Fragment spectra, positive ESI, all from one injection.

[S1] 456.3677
69.0699; 1
81.0700; 2
83.0856; 3
93.0699; 1
95.0854; 3
97.1010; 3
104.0703; 2
107.0850; 1
109.1008; 2
111.1167; 2
116.0705; 4 = C5H10NO2+
118.0858; 100 = C5H12NO2+
119.0891; 5
121.1006; 3
135.1163; 2
149.1317; 1
261.2569; 4
279.2678; 6 = C19H35O+
280.2707; 1
364.3204; 27 = C23H42NO2+
365.3235; 7
396.3464; 72 = C24H46NO3+
397.3497; 18
398.3529; 3
414.3574; 4
424.3425; 2
456.3676; 18 = precursor
Which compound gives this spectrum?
The ion is C26H50NO5+. Likely class: Carboxylic acids and derivatives. Confidence 0.94. Observed at 16.9 min.

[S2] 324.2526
95.0853; 3 = C7H11+
126.0545; 10 = C6H8NO2+
128.0707; 4 = C6H10NO2+
140.0705; 11 = C7H10NO2+
152.0696; 6 = C8H10NO2+
166.0852; 9 = C9H12NO2+
324.2528; 100 = precursor
What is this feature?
C19H34NO3+; most likely C19H33NO3 as [M+H]+. No structure assigned. Confidence 0.93. Observed at 16.9 min.
Candidates for C19H33NO3 [M+H]+, with the chance of each: 0.15 Melophlin O, CCC(C)CCCCCCCCC(O)=C1C(=O)C(C)N(C)C1=O; 0.12 Melophlin N, CC(C)CCCCCCCCCC(O)=C1C(=O)C(C)N(C)C1=O; 0.09 Melophlin C, CCCCCCCC(C)CCCC(O)=C1C(=O)C(C)N(C)C1=O; 0.06 melophlin B, CCCCCCCCC(C)CCC(O)=C1C(=O)C(C)N(C)C1=O; 0.58 none of these

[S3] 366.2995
81.0698; 2 = C6H9+
83.0857; 2 = C6H11+
86.0601; 1 = C4H8NO+
95.0855; 4 = C7H11+
97.0282; 2 = C5H5O2+
97.1010; 1 = C7H13+
100.0754; 1
104.0705; 5
109.1010; 2 = C8H13+
110.0598; 4 = C6H8NO+
112.0754; 2 = C6H10NO+
114.0545; 1 = C5H8NO2+
124.0753; 2 = C7H10NO+
126.0546; 5 = C6H8NO2+
128.0701; 7 = C6H10NO2+
138.0546; 2 = C7H8NO2+
138.0909; 1 = C8H12NO+
140.0702; 21 = C7H10NO2+
141.0736; 2
152.0702; 3 = C8H10NO2+
154.0495; 1
154.0856; 2 = C8H12NO2+
166.0857; 11 = C9H12NO2+
167.0892; 1
320.2939; 1 = C21H38NO+
348.2895; 2 = C22H38NO2+
364.2840; 10
366.2996; 100 = precursor
What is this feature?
C22H39NO3, [M+H]+: Cn1c(C)c(O)c(C(=O)CCCCCCCCCCCCCCC)c1O or an isomer (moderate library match). Chain isomers are possible. Observed at 17.0 min.

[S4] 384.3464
95.0855; 1
104.0704; 33 = C4H10NO2+
105.0736; 1
118.0859; 100 = C5H12NO2+
119.0892; 5
352.3208; 6 = C22H42NO2+
353.3243; 1
384.3468; 16 = precursor
What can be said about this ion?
The ion is C23H46NO3+. Likely class: Carboxylic acids and derivatives. Confidence 1.00. Observed at 17.0 min.

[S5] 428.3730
83.0854; 1
97.1010; 2
104.0703; 17 = C4H10NO2+
116.0701; 3
118.0858; 100 = C5H12NO2+
119.0893; 5
352.3222; 1
378.3372; 1
384.3467; 25 = C23H46NO3+
385.3501; 6
396.3470; 7 = C24H46NO3+
397.3485; 2
408.4211; 1
410.3622; 14 = C25H48NO3+
411.3658; 4
426.4316; 2
428.3730; 40 = precursor
Best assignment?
The ion is C25H50NO4+. Confidence 1.00. Observed at 17.0 min.

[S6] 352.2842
67.0545; 1 = C5H7+
71.0853; 1 = C5H11+
81.0699; 2 = C6H9+
83.0855; 1 = C6H11+
85.1010; 1 = C6H13+
86.0601; 1 = C4H8NO+
95.0491; 1 = C6H7O+
95.0852; 2 = C7H11+
98.0599; 2 = C5H8NO+
109.1009; 1 = C8H13+
110.0598; 1 = C6H8NO+
111.0437; 1 = C6H7O2+
112.0750; 1 = C6H10NO+
114.0547; 7 = C5H8NO2+
121.0283; 1 = C7H5O2+
123.0443; 1 = C7H7O2+
124.0754; 3 = C7H10NO+
126.0544; 29 = C6H8NO2+
127.0579; 2
128.0700; 1 = C6H10NO2+
140.0703; 6 = C7H10NO2+
152.0703; 15 = C8H10NO2+
153.0737; 1
154.0857; 1 = C8H12NO2+
166.0864; 2 = C9H12NO2+
180.1017; 1 = C10H14NO2+
334.2746; 2 = C21H36NO2+
352.2840; 100 = precursor
What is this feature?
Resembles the [M+H]+ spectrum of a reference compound (CCCCCCCCCCCCCC(=O)c1c(O)c(C)n(C)c1O, m/z 338.2690); the precursor differs by +CH2. So [M+H]+ of C21H37NO3. Reads as one more CH2 (methylated form or homolog). Observed at 17.1 min.

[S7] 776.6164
86.0965; 2
104.0702; 19 = C4H10NO2+
118.0860; 10 = C5H12NO2+
124.9989; 3
184.0728; 100 = C5H15NO4P+
185.0758; 6
186.0786; 1
366.3011; 2
384.3468; 11 = C23H46NO3+
385.3500; 1
392.3133; 8 = C24H42NO3+
393.3180; 2
396.3465; 6 = C24H46NO3+
398.3639; 2
406.3292; 11 = C25H44NO3+
407.3317; 4
408.3361; 1
410.3624; 9 = C25H48NO3+
411.3656; 3
773.5904; 2
774.6013; 3
776.6153; 10 = precursor
Best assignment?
Fragments are those of a phosphatidylcholine. Mass fits PC 35:0, C43H86NO8P, as [M+H]+. Only the total of carbons and double bonds is known. Observed at 17.2 min.

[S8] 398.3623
81.0699; 1 = C6H9+
90.0550; 1
95.0856; 2 = C7H11+
104.0704; 100 = C4H10NO2+
105.0737; 4
109.1011; 1 = C8H13+
118.0859; 28 = C5H12NO2+
119.0893; 2
366.3362; 4
398.3622; 23 = precursor
Identity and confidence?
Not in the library, but it fragments like FA 20:1 amide of valine offset by -12.0000 = -C. So [M+H]+ of C24H47NO3. The link is tentative. Observed at 17.4 min.

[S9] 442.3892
97.1009; 2
104.0704; 33 = C4H10NO2+
116.0700; 2
118.0860; 100 = C5H12NO2+
119.0893; 4
382.3316; 2
384.3478; 3
396.3467; 2
398.3627; 45 = C24H48NO3+
399.3666; 10
410.3626; 7 = C25H48NO3+
411.3660; 2
424.3784; 12 = C26H50NO3+
425.3816; 3
442.3887; 36 = precursor
What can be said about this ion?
Tentative composition C26H52NO4+. Confidence 0.86. Observed at 17.4 min.

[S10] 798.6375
86.0964; 2
104.0704; 31 = C4H10NO2+
104.1070; 2
105.0734; 2
118.0859; 18 = C5H12NO2+
119.0891; 1
124.9992; 2
168.0782; 1
184.0725; 100 = C5H15NO4P+
185.0762; 5
384.3470; 5 = C23H46NO3+
385.3499; 2
398.3622; 31 = C24H48NO3+
399.3660; 11
400.3680; 2
406.3289; 5 = C25H44NO3+
412.3780; 2
420.3443; 4 = C26H46NO3+
432.3446; 1
798.6366; 12 = precursor
What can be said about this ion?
ether phosphatidylcholine; PC O-38:3; C46H88NO7P; [M+H]+. Observed at 17.4 min.

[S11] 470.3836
69.0701; 1
81.0704; 2
83.0855; 3
93.0702; 2
95.0856; 2
97.1012; 4
104.0706; 16 = C4H10NO2+
107.0851; 1
109.1011; 2
111.1167; 2
116.0700; 4
118.0858; 100 = C5H12NO2+
119.0892; 4
121.1009; 3
135.1166; 1
149.1319; 2
293.2827; 13 = C20H37O+
294.2865; 3
378.3362; 34 = C24H44NO2+
379.3387; 8
410.3620; 82 = C25H48NO3+
411.3651; 22
412.3691; 3
424.3772; 1
428.3723; 5 = C25H50NO4+
438.3553; 3
470.3830; 20 = precursor
Identity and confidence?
Tentative composition C27H52NO5+. Confidence 0.51. Observed at 17.6 min.

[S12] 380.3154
71.0856; 1 = C5H11+
79.0544; 1
81.0700; 2 = C6H9+
83.0857; 1 = C6H11+
85.1014; 1 = C6H13+
86.0601; 1 = C4H8NO+
95.0855; 3 = C7H11+
97.0285; 2 = C5H5O2+
97.1010; 1 = C7H13+
100.0756; 1 = C5H10NO+
104.0706; 1
109.1010; 2 = C8H13+
110.0599; 4 = C6H8NO+
112.0753; 2 = C6H10NO+
123.1168; 1 = C9H15+
124.0753; 1 = C7H10NO+
126.0548; 1 = C6H8NO2+
128.0703; 6 = C6H10NO2+
138.0544; 1 = C7H8NO2+
138.0910; 1 = C8H12NO+
140.0702; 19 = C7H10NO2+
141.0738; 1
154.0856; 2 = C8H12NO2+
166.0858; 11 = C9H12NO2+
167.0891; 1
334.3102; 1 = C22H40NO+
362.3051; 1 = C23H40NO2+
380.3153; 100 = precursor
Which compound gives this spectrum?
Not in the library, but it fragments like a known compound (CCCCCCCCCCCCCCCC(=O)c1c(O)c(C)n(C)c1O) offset by +14.0157 = +CH2. So [M+H]+ of C23H41NO3. Most simply one more CH2 (methylated form or homolog), position undetermined. The link is tentative. Observed at 17.6 min.

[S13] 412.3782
71.0856; 2 = C5H11+
81.0699; 3 = C6H9+
83.0856; 2 = C6H11+
85.1015; 2 = C6H13+
90.0549; 100 = C3H8NO2+
91.0582; 3
95.0856; 5 = C7H11+
97.1012; 2 = C7H13+
104.0705; 91
105.0735; 4
109.1010; 4 = C8H13+
118.0861; 84 = C5H12NO2+
119.0895; 5
121.1011; 2 = C9H13+
123.1165; 2 = C9H15+
378.3375; 2
380.3521; 4
410.3619; 36
412.3780; 70 = precursor
Annotation?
Level 3: related to FA 22:1 amide of valine, with -C2H2 (-26.0157 Da). So [M+H]+ of C25H49NO3. The formula is firmer than the structure. Observed at 17.7 min.

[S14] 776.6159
86.0967; 2
104.0704; 13 = C4H10NO2+
118.0861; 4
124.9997; 3
168.0777; 2
184.0728; 100 = C5H15NO4P+
185.0766; 6
398.3629; 10 = C24H48NO3+
399.3663; 2
774.6028; 2
776.6165; 11 = precursor
Annotation?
Fragments are those of a phosphatidylcholine. Mass fits PC 35:0, C43H86NO8P, as [M+H]+. Observed at 17.7 min.

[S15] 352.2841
71.0852; 1 = C5H11+
79.0540; 1 = C6H7+
81.0698; 2 = C6H9+
83.0857; 1 = C6H11+
85.1018; 1 = C6H13+
86.0601; 1 = C4H8NO+
95.0860; 2 = C7H11+
98.0596; 3 = C5H8NO+
109.1013; 1 = C8H13+
110.0598; 1 = C6H8NO+
112.0753; 1 = C6H10NO+
114.0545; 7 = C5H8NO2+
121.0285; 1 = C7H5O2+
124.0752; 3 = C7H10NO+
126.0546; 30 = C6H8NO2+
127.0581; 2
128.0698; 2 = C6H10NO2+
140.0336; 1 = C6H6NO3+
140.0699; 7 = C7H10NO2+
152.0702; 15 = C8H10NO2+
153.0736; 1
154.0492; 2 = C7H8NO3+
154.0857; 1 = C8H12NO2+
166.0858; 3 = C9H12NO2+
180.1017; 1 = C10H14NO2+
334.2732; 1 = C21H36NO2+
350.2678; 2
352.2839; 100 = precursor
Best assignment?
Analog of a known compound (CCCCCCCCCCCCCC(=O)c1c(O)c(C)n(C)c1O); mass difference +14.0157, +CH2. Formula C21H37NO3, [M+H]+. Most simply one more CH2 (methylated form or homolog), position undetermined. Observed at 17.7 min.

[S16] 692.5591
85.1015; 3
86.0963; 3
124.9991; 3
168.0776; 2
184.0726; 100 = C5H15NO4P+
185.0764; 6
352.2854; 2
521.5278; 2
537.5247; 10 = C35H69O3+
538.5267; 3
549.5241; 3
692.5579; 33 = precursor
Identity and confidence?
Lipid: PC O-30:0 (C38H78NO7P, [M+H]+). Observed at 17.7 min.

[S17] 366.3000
81.0698; 1 = C6H9+
83.0856; 1 = C6H11+
85.1014; 2 = C6H13+
86.0610; 1
95.0853; 2 = C7H11+
104.0712; 1
109.1011; 1 = C8H13+
110.0600; 3 = C6H8NO+
112.0761; 2 = C6H10NO+
114.0546; 5 = C5H8NO2+
124.0752; 2 = C7H10NO+
126.0546; 18 = C6H8NO2+
127.0592; 1
128.0705; 4 = C6H10NO2+
138.0549; 2 = C7H8NO2+
138.0919; 1 = C8H12NO+
140.0340; 2
140.0702; 11 = C7H10NO2+
152.0701; 9 = C8H10NO2+
154.0496; 4
154.0861; 1 = C8H12NO2+
166.0858; 8 = C9H12NO2+
172.0607; 1
348.2888; 2 = C22H38NO2+
350.2690; 1
364.2845; 7
366.2997; 100 = precursor
Annotation?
C22H39NO3, [M+H]+, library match (level 2). SMILES CCCCCCCCCCCCCCCC(=O)c1c(O)c(C)n(C)c1O The spectrum does not place double bonds or branches. Observed at 17.8 min.

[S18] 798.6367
86.0965; 3
104.0706; 14 = C4H10NO2+
104.1068; 2
118.0862; 6 = C5H12NO2+
124.9993; 2
146.9818; 1
168.0775; 1
184.0728; 100 = C5H15NO4P+
185.0758; 5
398.3623; 15 = C24H48NO3+
399.3658; 4
412.3775; 1
798.6349; 11 = precursor
Which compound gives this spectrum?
[M+H]+ of PC O-38:3, C46H88NO7P (rule-based lipid annotation). Observed at 17.8 min.

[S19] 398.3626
95.0852; 1
104.0704; 100 = C4H10NO2+
105.0737; 5
118.0861; 25 = C5H12NO2+
119.0887; 1
366.3362; 3
398.3628; 19 = precursor
Which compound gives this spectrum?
Tentative composition C24H48NO3+. Confidence 0.79. Observed at 17.9 min.

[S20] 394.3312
95.0857; 4 = C7H11+
104.0704; 100 = C4H10NO2+
118.0859; 35 = C5H12NO2+
128.0704; 7 = C6H10NO2+
140.0704; 12 = C7H10NO2+
166.0856; 7 = C9H12NO2+
366.3361; 3
392.3137; 14
394.3306; 76 = precursor
Best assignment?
C24H44NO3+; most likely C24H43NO3 as [M+H]+. No structure assigned. Confidence 0.73. Observed at 17.9 min.

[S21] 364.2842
81.0696; 17 = C6H9+
83.0852; 19 = C6H11+
95.0857; 23 = C7H11+
97.1013; 20 = C7H13+
109.1005; 18 = C8H13+
110.0604; 16 = C6H8NO+
114.0545; 24 = C5H8NO2+
124.0749; 15 = C7H10NO+
126.0547; 100 = C6H8NO2+
128.0703; 33 = C6H10NO2+
140.0702; 91 = C7H10NO2+
152.0706; 57 = C8H10NO2+
154.0495; 22 = C7H8NO3+
166.0859; 42 = C9H12NO2+
172.0608; 14
349.3465; 29
364.2840; 81 = precursor
Best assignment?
The ion is C22H38NO3+. Confidence 0.99. Observed at 18.0 min.

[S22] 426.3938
81.0697; 5 = C6H9+
90.0550; 100 = C3H8NO2+
91.0580; 3
95.0855; 5 = C7H11+
104.0706; 62 = C4H10NO2+
109.1003; 3
118.0861; 13 = C5H12NO2+
424.3777; 19
426.3936; 50 = precursor
Identity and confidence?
The ion is C26H52NO3+. Confidence 0.99. Observed at 18.1 min.

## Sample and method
Species: Melophlus (sponge)
Preparation in this study: Freeze-dried sponge tissue extracted in dichloromethane-methanol 1:1, resuspended in methanol; C18 reversed-phase UPLC, Bruker ImpactII Qq-TOF, positive ESI, data-dependent MS/MS.
Setting: Guam
Material: frozen sponge tissue
Method: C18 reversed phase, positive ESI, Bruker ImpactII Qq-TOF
Extract: dichloromethane-methanol (1:1)
Study: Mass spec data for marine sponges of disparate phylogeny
